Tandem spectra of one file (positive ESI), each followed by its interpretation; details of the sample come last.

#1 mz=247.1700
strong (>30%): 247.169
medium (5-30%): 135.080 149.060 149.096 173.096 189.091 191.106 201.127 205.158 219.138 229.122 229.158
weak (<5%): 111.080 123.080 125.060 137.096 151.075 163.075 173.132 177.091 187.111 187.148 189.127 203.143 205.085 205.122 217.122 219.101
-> The ion is C16H23O2+. (p = 0.92). It comes off at 387 s.
Assigned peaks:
- m/z 111.080 C7H11O+ (C9H12O lost)
- m/z 123.080 C8H11O+ (C8H12O lost)
- m/z 125.060 C7H9O2+ (C9H14 lost)
- m/z 135.080 C9H11O+ (C7H12O lost)
- m/z 137.096 C9H13O+ (C7H10O lost)
- m/z 149.060 C9H9O2+ (C7H14 lost)
- m/z 149.096 C10H13O+ (C6H10O lost)
- m/z 151.075 C9H11O2+ (C7H12 lost)
- m/z 163.075 C10H11O2+ (C6H12 lost)
- m/z 173.096 C12H13O+ (C4H10O lost)
- m/z 173.132 C13H17+ (C3H6O2 lost)
- m/z 177.091 C11H13O2+ (C5H10 lost)
- m/z 187.111 C13H15O+ (C3H8O lost)
- m/z 187.148 C14H19+ (C2H4O2 lost)
- m/z 189.091 C12H13O2+ (C4H10 lost)
- m/z 189.127 C13H17O+ (C3H6O lost)
- m/z 191.106 C12H15O2+ (C4H8 lost)
- m/z 201.127 C14H17O+ (C2H6O lost)
- m/z 203.143 C14H19O+ (C2H4O lost)
- m/z 205.122 C13H17O2+ (C3H6 lost)
- m/z 205.158 C14H21O+ (C2H2O lost)
- m/z 217.122 C14H17O2+ (C2H6 lost)
- m/z 219.138 C14H19O2+ (C2H4 lost)
- m/z 229.158 C16H21O+ (H2O lost)
- m/z 247.169 C16H23O2+ (precursor)

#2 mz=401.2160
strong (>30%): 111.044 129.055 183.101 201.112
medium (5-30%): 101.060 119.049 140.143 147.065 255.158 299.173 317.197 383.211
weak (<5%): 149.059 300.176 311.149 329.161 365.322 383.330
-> The ion is C20H33O8+. Likely class: Carboxylic acids and derivatives. (p = 1.00). It comes off at 456 s.
Assigned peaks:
- m/z 101.060 C5H9O2+
- m/z 111.044 C6H7O2+
- m/z 119.049 C8H7O+
- m/z 129.055 C6H9O3+
- m/z 147.065 C6H11O4+
- m/z 183.101 C10H15O3+
- m/z 201.112 C10H17O4+
- m/z 255.158 C14H23O4+ (C6H10O4 lost)
- m/z 317.197 C16H29O6+ (C4H4O2 lost)

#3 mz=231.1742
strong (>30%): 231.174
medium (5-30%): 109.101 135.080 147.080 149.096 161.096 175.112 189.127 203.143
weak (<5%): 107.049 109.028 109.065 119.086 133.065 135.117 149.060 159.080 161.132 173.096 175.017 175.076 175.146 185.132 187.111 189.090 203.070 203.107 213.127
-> The ion is C16H23O+. (p = 0.99). It comes off at 589 s.
Assigned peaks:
- m/z 107.049 C7H7O+ (C9H16 lost)
- m/z 109.065 C7H9O+ (C9H14 lost)
- m/z 109.101 C8H13+ (C8H10O lost)
- m/z 133.065 C9H9O+ (C7H14 lost)
- m/z 135.080 C9H11O+ (C7H12 lost)
- m/z 147.080 C10H11O+ (C6H12 lost)
- m/z 149.096 C10H13O+ (C6H10 lost)
- m/z 161.096 C11H13O+ (C5H10 lost)
- m/z 175.112 C12H15O+ (C4H8 lost)
- m/z 189.127 C13H17O+ (C3H6 lost)
- m/z 203.143 C14H19O+ (C2H4 lost)
- m/z 231.174 C16H23O+ (precursor)

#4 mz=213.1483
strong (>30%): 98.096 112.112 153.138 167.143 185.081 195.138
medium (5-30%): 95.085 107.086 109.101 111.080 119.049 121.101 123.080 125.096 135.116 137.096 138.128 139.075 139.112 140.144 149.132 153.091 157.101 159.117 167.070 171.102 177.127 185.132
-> Likely formula C12H20O3 ([M+H]+, ion C12H21O3+). (p = 0.94). It comes off at 362 s.
Assigned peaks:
- m/z 95.085 C7H11+ (C5H10O3 lost)
- m/z 107.086 C8H11+ (C4H10O3 lost)
- m/z 109.101 C8H13+ (C4H8O3 lost)
- m/z 111.080 C7H11O+ (C5H10O2 lost)
- m/z 121.101 C9H13+ (C3H8O3 lost)
- m/z 123.080 C8H11O+ (C4H10O2 lost)
- m/z 125.096 C8H13O+ (C4H8O2 lost)
- m/z 135.116 C10H15+ (C2H6O3 lost)
- m/z 137.096 C9H13O+ (C3H8O2 lost)
- m/z 139.075 C8H11O2+ (C4H10O lost)
- m/z 139.112 C9H15O+ (C3H6O2 lost)
- m/z 149.132 C11H17+ (CH2O2 + H2O lost)
- m/z 153.091 C9H13O2+ (C3H8O lost)
- m/z 159.117 C12H15+ (3 H2O lost)
- m/z 167.143 C11H19O+ (CH2O2 lost)
- m/z 171.102 C9H15O3+ (C3H6 lost)
- m/z 177.127 C12H17O+ (2 H2O lost)
- m/z 195.138 C12H19O2+ (H2O lost)

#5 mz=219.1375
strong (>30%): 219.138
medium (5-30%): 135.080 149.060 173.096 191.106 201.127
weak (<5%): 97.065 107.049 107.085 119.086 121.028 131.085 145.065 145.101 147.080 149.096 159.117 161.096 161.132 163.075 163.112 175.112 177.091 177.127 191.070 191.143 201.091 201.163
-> The ion is C14H19O2+. (p = 1.00). It comes off at 438 s.
Assigned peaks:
- m/z 107.049 C7H7O+ (C7H12O lost)
- m/z 119.086 C9H11+ (C5H8O2 lost)
- m/z 121.028 C7H5O2+ (C7H14 lost)
- m/z 131.085 C10H11+ (C4H8O2 lost)
- m/z 135.080 C9H11O+ (C5H8O lost)
- m/z 145.065 C10H9O+ (C4H10O lost)
- m/z 145.101 C11H13+ (C3H6O2 lost)
- m/z 147.080 C10H11O+ (C4H8O lost)
- m/z 149.060 C9H9O2+ (C5H10 lost)
- m/z 149.096 C10H13O+ (C4H6O lost)
- m/z 159.117 C12H15+ (C2H4O2 lost)
- m/z 161.096 C11H13O+ (C3H6O lost)
- m/z 161.132 C12H17+ (C2H2O2 lost)
- m/z 163.075 C10H11O2+ (C4H8 lost)
- m/z 163.112 C11H15O+ (C3H4O lost)
- m/z 173.096 C12H13O+ (C2H6O lost)
- m/z 175.112 C12H15O+ (C2H4O lost)
- m/z 177.091 C11H13O2+ (C3H6 lost)
- m/z 177.127 C12H17O+ (C2H2O lost)
- m/z 191.106 C12H15O2+ (C2H4 lost)
- m/z 191.143 C13H19O+ (CO lost)
- m/z 201.127 C14H17O+ (H2O lost)
- m/z 219.138 C14H19O2+ (precursor)

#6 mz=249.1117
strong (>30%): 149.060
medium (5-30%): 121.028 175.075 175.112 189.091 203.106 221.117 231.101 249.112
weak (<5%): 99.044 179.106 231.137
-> The ion is C14H17O4+. (p = 1.00). It comes off at 359 s.
Assigned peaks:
- m/z 121.028 C7H5O2+ (C7H12O2 lost)
- m/z 149.060 C9H9O2+ (C5H8O2 lost)
- m/z 175.075 C11H11O2+ (C3H6O2 lost)
- m/z 175.112 C12H15O+ (C2H2O3 lost)
- m/z 189.091 C12H13O2+ (C2H4O2 lost)
- m/z 203.106 C13H15O2+ (CH2O2 lost)
- m/z 221.117 C13H17O3+ (CO lost)
- m/z 231.101 C14H15O3+ (H2O lost)
- m/z 249.112 C14H17O4+ (precursor)

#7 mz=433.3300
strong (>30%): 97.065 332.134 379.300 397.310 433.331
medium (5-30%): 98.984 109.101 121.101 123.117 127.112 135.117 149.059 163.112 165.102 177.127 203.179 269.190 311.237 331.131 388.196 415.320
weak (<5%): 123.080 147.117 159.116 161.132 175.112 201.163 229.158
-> Likely formula C27H44O4 ([M+H]+, ion C27H45O4+). Likely class: Steroids and steroid derivatives. (p = 0.96). It comes off at 605 s.
Ranked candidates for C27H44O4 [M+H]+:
- 7% CC(CCC(O)C(C)(C)O)C1CCC2C3C(O)CC4=CC(=O)CCC4(C)C3CCC12C (in silico)
- 3% CC(CCC(O)C(C)(C)O)C1CCC2C3CC(O)C4=CC(=O)CCC4(C)C3CCC12C
- 90% not listed
Assigned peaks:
- m/z 97.065 C6H9O+
- m/z 109.101 C8H13+
- m/z 121.101 C9H13+
- m/z 123.080 C8H11O+
- m/z 123.117 C9H15+
- m/z 127.112 C8H15O+
- m/z 135.117 C10H15+
- m/z 147.117 C11H15+
- m/z 149.059 C9H9O2+
- m/z 159.116 C12H15+
- m/z 161.132 C12H17+
- m/z 163.112 C11H15O+
- m/z 175.112 C12H15O+
- m/z 177.127 C12H17O+
- m/z 201.163 C15H21+
- m/z 203.179 C15H23+
- m/z 229.158 C16H21O+
- m/z 379.300 C27H39O+ (3 H2O lost)
- m/z 397.310 C27H41O2+ (2 H2O lost)
- m/z 415.320 C27H43O3+ (H2O lost)
- m/z 433.331 C27H45O4+ (precursor)

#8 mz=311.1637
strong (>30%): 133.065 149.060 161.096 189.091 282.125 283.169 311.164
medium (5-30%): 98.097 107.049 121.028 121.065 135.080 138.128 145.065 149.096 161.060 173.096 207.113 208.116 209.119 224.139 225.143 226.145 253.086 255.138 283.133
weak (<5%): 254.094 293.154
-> The ion is C20H23O3+. (p = 1.00). It comes off at 666 s.
Assigned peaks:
- m/z 107.049 C7H7O+
- m/z 121.028 C7H5O2+ (C13H18O lost)
- m/z 121.065 C8H9O+ (C12H14O2 lost)
- m/z 133.065 C9H9O+ (C11H14O2 lost)
- m/z 135.080 C9H11O+ (C11H12O2 lost)
- m/z 145.065 C10H9O+ (C10H14O2 lost)
- m/z 149.060 C9H9O2+ (C11H14O lost)
- m/z 149.096 C10H13O+ (C10H10O2 lost)
- m/z 161.060 C10H9O2+ (C10H14O lost)
- m/z 161.096 C11H13O+ (C9H10O2 lost)
- m/z 173.096 C12H13O+ (C8H10O2 lost)
- m/z 189.091 C12H13O2+ (C8H10O lost)
- m/z 253.086 C16H13O3+ (C4H10 lost)
- m/z 255.138 C17H19O2+ (C3H4O lost)
- m/z 282.125 C18H18O3+•
- m/z 283.133 C18H19O3+ (C2H4 lost)
- m/z 283.169 C19H23O2+ (CO lost)
- m/z 293.154 C20H21O2+ (H2O lost)
- m/z 311.164 C20H23O3+ (precursor)

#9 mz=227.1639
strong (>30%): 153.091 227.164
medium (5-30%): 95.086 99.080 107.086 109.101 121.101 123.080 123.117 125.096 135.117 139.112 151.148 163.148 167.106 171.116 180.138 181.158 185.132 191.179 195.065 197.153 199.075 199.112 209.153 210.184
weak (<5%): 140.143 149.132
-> The ion is C13H23O3+. (p = 0.99). It comes off at 450 s.
Assigned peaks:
- m/z 95.086 C7H11+ (C6H12O3 lost)
- m/z 99.080 C6H11O+ (C7H12O2 lost)
- m/z 107.086 C8H11+ (C5H12O3 lost)
- m/z 109.101 C8H13+ (C5H10O3 lost)
- m/z 121.101 C9H13+ (C4H10O3 lost)
- m/z 123.080 C8H11O+ (C5H12O2 lost)
- m/z 123.117 C9H15+ (C4H8O3 lost)
- m/z 125.096 C8H13O+ (C5H10O2 lost)
- m/z 135.117 C10H15+ (C3H8O3 lost)
- m/z 139.112 C9H15O+ (C4H8O2 lost)
- m/z 149.132 C11H17+ (C2H6O3 lost)
- m/z 151.148 C11H19+ (C2H4O3 lost)
- m/z 153.091 C9H13O2+ (C4H10O lost)
- m/z 163.148 C12H19+ (CH2O2 + H2O lost)
- m/z 167.106 C10H15O2+ (C3H8O lost)
- m/z 181.158 C12H21O+ (CH2O2 lost)
- m/z 197.153 C12H21O2+ (CH2O lost)
- m/z 209.153 C13H21O2+ (H2O lost)
- m/z 227.164 C13H23O3+ (precursor)

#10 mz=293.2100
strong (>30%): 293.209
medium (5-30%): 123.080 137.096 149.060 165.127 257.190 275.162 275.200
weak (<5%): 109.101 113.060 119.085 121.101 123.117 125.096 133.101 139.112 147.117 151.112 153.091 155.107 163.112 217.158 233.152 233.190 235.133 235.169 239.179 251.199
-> The ion is C18H29O3+. (p = 0.99). It comes off at 449 s.
Assigned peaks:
- m/z 109.101 C8H13+ (C10H16O3 lost)
- m/z 113.060 C6H9O2+ (C12H20O lost)
- m/z 119.085 C9H11+ (C9H18O3 lost)
- m/z 121.101 C9H13+ (C9H16O3 lost)
- m/z 123.080 C8H11O+ (C10H18O2 lost)
- m/z 123.117 C9H15+ (C9H14O3 lost)
- m/z 125.096 C8H13O+ (C10H16O2 lost)
- m/z 133.101 C10H13+ (C8H16O3 lost)
- m/z 137.096 C9H13O+ (C9H16O2 lost)
- m/z 139.112 C9H15O+ (C9H14O2 lost)
- m/z 147.117 C11H15+ (C7H14O3 lost)
- m/z 149.060 C9H9O2+ (C9H20O lost)
- m/z 151.112 C10H15O+ (C8H14O2 lost)
- m/z 153.091 C9H13O2+ (C9H16O lost)
- m/z 155.107 C9H15O2+ (C9H14O lost)
- m/z 163.112 C11H15O+ (C7H14O2 lost)
- m/z 165.127 C11H17O+ (C7H12O2 lost)
- m/z 217.158 C15H21O+ (C3H8O2 lost)
- m/z 233.190 C16H25O+ (C2H4O2 lost)
- m/z 235.133 C14H19O3+ (C4H10 lost)
- m/z 235.169 C15H23O2+ (C3H6O lost)
- m/z 239.179 C18H23+ (3 H2O lost)
- m/z 251.199 C16H27O2+ (C2H2O lost)
- m/z 257.190 C18H25O+ (2 H2O lost)
- m/z 275.200 C18H27O2+ (H2O lost)
- m/z 293.209 C18H29O3+ (precursor)

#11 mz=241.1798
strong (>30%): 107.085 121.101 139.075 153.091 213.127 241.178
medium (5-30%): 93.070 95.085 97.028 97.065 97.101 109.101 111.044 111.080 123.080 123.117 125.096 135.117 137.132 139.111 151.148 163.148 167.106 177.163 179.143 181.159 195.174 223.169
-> The ion is C14H25O3+. (p = 1.00). It comes off at 543 s.
Assigned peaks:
- m/z 93.070 C7H9+ (C7H16O3 lost)
- m/z 95.085 C7H11+ (C7H14O3 lost)
- m/z 97.028 C5H5O2+ (C9H20O lost)
- m/z 97.065 C6H9O+ (C8H16O2 lost)
- m/z 97.101 C7H13+ (C7H12O3 lost)
- m/z 107.085 C8H11+ (C6H14O3 lost)
- m/z 109.101 C8H13+ (C6H12O3 lost)
- m/z 111.044 C6H7O2+ (C8H18O lost)
- m/z 111.080 C7H11O+ (C7H14O2 lost)
- m/z 121.101 C9H13+ (C5H12O3 lost)
- m/z 123.080 C8H11O+ (C6H14O2 lost)
- m/z 123.117 C9H15+ (C5H10O3 lost)
- m/z 125.096 C8H13O+ (C6H12O2 lost)
- m/z 135.117 C10H15+ (C4H10O3 lost)
- m/z 137.132 C10H17+ (C4H8O3 lost)
- m/z 139.075 C8H11O2+ (C6H14O lost)
- m/z 139.111 C9H15O+ (C5H10O2 lost)
- m/z 151.148 C11H19+ (C3H6O3 lost)
- m/z 153.091 C9H13O2+ (C5H12O lost)
- m/z 163.148 C12H19+ (C2H6O3 lost)
- m/z 167.106 C10H15O2+ (C4H10O lost)
- m/z 177.163 C13H21+ (CH2O2 + H2O lost)
- m/z 179.143 C12H19O+ (C2H6O2 lost)
- m/z 181.159 C12H21O+ (C2H4O2 lost)
- m/z 195.174 C13H23O+ (CH2O2 lost)
- m/z 223.169 C14H23O2+ (H2O lost)
- m/z 241.178 C14H25O3+ (precursor)

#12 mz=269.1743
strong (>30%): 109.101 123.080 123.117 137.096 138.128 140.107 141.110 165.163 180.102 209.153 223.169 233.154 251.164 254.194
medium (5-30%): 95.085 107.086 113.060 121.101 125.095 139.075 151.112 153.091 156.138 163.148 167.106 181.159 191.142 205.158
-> The ion is C15H25O4+. (p = 0.99). It comes off at 358 s.
Assigned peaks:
- m/z 95.085 C7H11+ (C8H14O4 lost)
- m/z 107.086 C8H11+ (C7H14O4 lost)
- m/z 109.101 C8H13+ (C7H12O4 lost)
- m/z 113.060 C6H9O2+ (C9H16O2 lost)
- m/z 121.101 C9H13+ (C6H12O4 lost)
- m/z 123.080 C8H11O+ (C7H14O3 lost)
- m/z 123.117 C9H15+ (C6H10O4 lost)
- m/z 125.095 C8H13O+ (C7H12O3 lost)
- m/z 137.096 C9H13O+ (C6H12O3 lost)
- m/z 139.075 C8H11O2+ (C7H14O2 lost)
- m/z 151.112 C10H15O+ (C5H10O3 lost)
- m/z 153.091 C9H13O2+ (C6H12O2 lost)
- m/z 163.148 C12H19+ (C3H6O4 lost)
- m/z 165.163 C12H21+ (C3H4O4 lost)
- m/z 167.106 C10H15O2+ (C5H10O2 lost)
- m/z 181.159 C12H21O+ (C3H4O3 lost)
- m/z 191.142 C13H19O+ (C2H6O3 lost)
- m/z 205.158 C14H21O+ (CH2O2 + H2O lost)
- m/z 209.153 C13H21O2+ (C2H4O2 lost)
- m/z 223.169 C14H23O2+ (CH2O2 lost)
- m/z 233.154 C15H21O2+ (2 H2O lost)
- m/z 251.164 C15H23O3+ (H2O lost)

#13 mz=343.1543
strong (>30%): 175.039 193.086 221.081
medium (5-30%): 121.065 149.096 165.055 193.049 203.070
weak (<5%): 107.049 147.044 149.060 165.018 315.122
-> Likely formula C20H22O5 ([M+H]+, ion C20H23O5+). (p = 0.96). It comes off at 659 s.
Assigned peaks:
- m/z 121.065 C8H9O+
- m/z 147.044 C9H7O2+ (C11H16O3 lost)
- m/z 149.060 C9H9O2+ (C11H14O3 lost)
- m/z 149.096 C10H13O+ (C10H10O4 lost)
- m/z 165.055 C9H9O3+ (C11H14O2 lost)
- m/z 175.039 C10H7O3+ (C10H16O2 lost)
- m/z 193.049 C10H9O4+ (C10H14O lost)
- m/z 193.086 C11H13O3+ (C9H10O2 lost)
- m/z 203.070 C12H11O3+ (C8H12O2 lost)
- m/z 221.081 C12H13O4+ (C8H10O lost)

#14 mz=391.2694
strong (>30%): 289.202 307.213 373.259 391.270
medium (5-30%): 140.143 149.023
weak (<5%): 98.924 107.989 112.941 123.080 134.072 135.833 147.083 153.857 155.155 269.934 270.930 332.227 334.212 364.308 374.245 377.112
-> Likely formula C21H34N4O3 ([M+H]+, ion C21H35N4O3+). (p = 0.91). It comes off at 394 s.
Ranked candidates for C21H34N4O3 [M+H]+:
- 13% CCCCC(=O)Nc1cc(NC(=O)CCCC)c(NC(=O)CCCC)cc1N (in silico)
- 5% CC(C)(C)C(=O)Nc1cc(NC(=O)C(C)(C)C)c(NC(=O)C(C)(C)C)cc1N (in silico)
- 82% not listed
Assigned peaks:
- m/z 123.080 C8H11O+
- m/z 140.143 C9H18N+
- m/z 149.023 C8H5O3+
- m/z 289.202 C16H25N4O+ (C5H10O2 lost)
- m/z 307.213 C16H27N4O2+ (C5H8O lost)
- m/z 373.259 C21H33N4O2+ (H2O lost)
- m/z 374.245 C21H32N3O3+ (NH3 lost)
- m/z 391.270 C21H35N4O3+ (precursor)

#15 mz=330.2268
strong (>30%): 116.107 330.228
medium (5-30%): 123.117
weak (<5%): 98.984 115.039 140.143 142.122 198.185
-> Likely formula C17H31NO5 ([M+H]+, ion C17H32NO5+). Likely class: Fatty Acyls. (p = 0.95). It comes off at 459 s.
Ranked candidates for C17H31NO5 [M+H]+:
- 9% COCCN1C(C)(C)CC(OC(=O)CCCC(=O)O)CC1(C)C (in silico)
- 6% COCCN1C(C)(C)CC(OC(=O)CCC(=O)OC)CC1(C)C (in silico)
- 85% not listed
Assigned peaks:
- m/z 115.039 C5H7O3+
- m/z 116.107 C6H14NO+
- m/z 123.117 C9H15+
- m/z 140.143 C9H18N+ (C8H14O5 lost)
- m/z 142.122 C8H16NO+ (C9H16O4 lost)
- m/z 330.228 C17H32NO5+ (precursor)

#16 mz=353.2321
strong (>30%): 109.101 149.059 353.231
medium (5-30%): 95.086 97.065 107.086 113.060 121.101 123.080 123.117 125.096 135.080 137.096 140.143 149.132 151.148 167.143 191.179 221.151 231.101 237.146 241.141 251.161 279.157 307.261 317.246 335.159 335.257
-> The ion is C20H33O5+. (p = 0.97). It comes off at 543 s.
Assigned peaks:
- m/z 95.086 C7H11+
- m/z 97.065 C6H9O+
- m/z 107.086 C8H11+
- m/z 109.101 C8H13+
- m/z 113.060 C6H9O2+
- m/z 121.101 C9H13+
- m/z 123.080 C8H11O+
- m/z 123.117 C9H15+
- m/z 125.096 C8H13O+
- m/z 135.080 C9H11O+
- m/z 137.096 C9H13O+
- m/z 149.059 C9H9O2+
- m/z 149.132 C11H17+
- m/z 151.148 C11H19+
- m/z 167.143 C11H19O+ (C9H14O4 lost)
- m/z 191.179 C14H23+ (C6H10O5 lost)
- m/z 353.231 C20H33O5+ (precursor)

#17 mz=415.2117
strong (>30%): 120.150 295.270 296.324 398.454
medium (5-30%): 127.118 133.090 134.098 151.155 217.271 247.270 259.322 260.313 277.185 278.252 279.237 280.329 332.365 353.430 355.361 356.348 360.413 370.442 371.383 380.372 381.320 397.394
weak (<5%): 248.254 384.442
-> Not annotated. It comes off at 542 s.

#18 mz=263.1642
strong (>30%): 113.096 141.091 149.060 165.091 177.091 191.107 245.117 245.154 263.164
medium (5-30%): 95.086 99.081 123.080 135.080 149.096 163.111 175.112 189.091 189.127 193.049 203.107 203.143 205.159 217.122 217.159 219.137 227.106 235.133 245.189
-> Likely formula C16H22O3 ([M+H]+, ion C16H23O3+). (p = 0.95). It comes off at 535 s.
Assigned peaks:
- m/z 95.086 C7H11+ (C9H12O3 lost)
- m/z 99.081 C6H11O+ (C10H12O2 lost)
- m/z 113.096 C7H13O+ (C9H10O2 lost)
- m/z 123.080 C8H11O+ (C8H12O2 lost)
- m/z 135.080 C9H11O+ (C7H12O2 lost)
- m/z 141.091 C8H13O2+ (C8H10O lost)
- m/z 149.060 C9H9O2+ (C7H14O lost)
- m/z 149.096 C10H13O+ (C6H10O2 lost)
- m/z 163.111 C11H15O+ (C5H8O2 lost)
- m/z 165.091 C10H13O2+ (C6H10O lost)
- m/z 175.112 C12H15O+ (C4H8O2 lost)
- m/z 177.091 C11H13O2+ (C5H10O lost)
- m/z 189.091 C12H13O2+ (C4H10O lost)
- m/z 189.127 C13H17O+ (C3H6O2 lost)
- m/z 191.107 C12H15O2+ (C4H8O lost)
- m/z 203.107 C13H15O2+ (C3H8O lost)
- m/z 203.143 C14H19O+ (C2H4O2 lost)
- m/z 205.159 C14H21O+ (C2H2O2 lost)
- m/z 217.122 C14H17O2+ (C2H6O lost)
- m/z 217.159 C15H21O+ (CH2O2 lost)
- m/z 219.137 C14H19O2+ (C2H4O lost)
- m/z 235.133 C14H19O3+ (C2H4 lost)
- m/z 245.154 C16H21O2+ (H2O lost)
- m/z 263.164 C16H23O3+ (precursor)

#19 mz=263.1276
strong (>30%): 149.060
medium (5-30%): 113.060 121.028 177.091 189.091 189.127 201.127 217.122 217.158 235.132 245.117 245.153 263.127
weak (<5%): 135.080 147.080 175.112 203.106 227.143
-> The ion is C15H19O4+. (p = 1.00). It comes off at 453 s.
Assigned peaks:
- m/z 113.060 C6H9O2+ (C9H10O2 lost)
- m/z 121.028 C7H5O2+ (C8H14O2 lost)
- m/z 149.060 C9H9O2+ (C6H10O2 lost)
- m/z 175.112 C12H15O+ (C3H4O3 lost)
- m/z 177.091 C11H13O2+ (C4H6O2 lost)
- m/z 189.091 C12H13O2+ (C3H6O2 lost)
- m/z 189.127 C13H17O+ (C2H2O3 lost)
- m/z 201.127 C14H17O+ (CH2O3 lost)
- m/z 217.122 C14H17O2+ (CH2O2 lost)
- m/z 235.132 C14H19O3+ (CO lost)
- m/z 245.117 C15H17O3+ (H2O lost)
- m/z 263.127 C15H19O4+ (precursor)

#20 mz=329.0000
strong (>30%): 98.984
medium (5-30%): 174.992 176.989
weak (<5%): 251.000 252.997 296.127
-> Likely formula C10H14N2O4S2 ([M+K]+, ion C10H14KN2O4S2+). Likely class: Benzene and substituted derivatives. (p = 1.00). It comes off at 506 s.
Assigned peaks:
- m/z 98.984 C2H4KO2+
- m/z 176.989 C6H6KN2S+ (C4H8O4S lost)

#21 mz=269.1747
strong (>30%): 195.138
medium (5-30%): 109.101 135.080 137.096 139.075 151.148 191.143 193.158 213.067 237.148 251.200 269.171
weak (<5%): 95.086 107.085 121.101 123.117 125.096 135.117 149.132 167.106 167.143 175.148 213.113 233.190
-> Likely formula C15H24O4 ([M+H]+, ion C15H25O4+). (p = 0.90). It comes off at 546 s.
Assigned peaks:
- m/z 109.101 C8H13+ (C7H12O4 lost)
- m/z 135.080 C9H11O+ (C6H14O3 lost)
- m/z 137.096 C9H13O+ (C6H12O3 lost)
- m/z 139.075 C8H11O2+ (C7H14O2 lost)
- m/z 149.132 C11H17+ (C4H8O4 lost)
- m/z 151.148 C11H19+ (C4H6O4 lost)
- m/z 175.148 C13H19+ (C2H6O4 lost)
- m/z 191.143 C13H19O+ (C2H6O3 lost)
- m/z 193.158 C13H21O+ (C2H4O3 lost)
- m/z 195.138 C12H19O2+ (C3H6O2 lost)
- m/z 237.148 C14H21O3+ (CH4O lost)

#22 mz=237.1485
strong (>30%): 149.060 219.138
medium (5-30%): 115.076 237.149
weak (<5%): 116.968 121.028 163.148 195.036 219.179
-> Likely formula C14H20O3 ([M+H]+, ion C14H21O3+). Likely class: Organooxygen compounds. (p = 1.00). It comes off at 410 s.
Assigned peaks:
- m/z 115.076 C6H11O2+ (C8H10O lost)
- m/z 149.060 C9H9O2+ (C5H12O lost)
- m/z 163.148 C12H19+ (C2H2O3 lost)
- m/z 219.138 C14H19O2+ (H2O lost)
- m/z 237.149 C14H21O3+ (precursor)

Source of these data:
Organism: Homo sapiens
Mass spectrometer: LTQ Orbitrap Velos
Sample metadata: treatment: mock infection; method: lipidomics LC-MS/MS positive mode, HSS T3 column, LTQ Orbitrap Velos; material: primary human airway epithelial cells; time: 12 h
Data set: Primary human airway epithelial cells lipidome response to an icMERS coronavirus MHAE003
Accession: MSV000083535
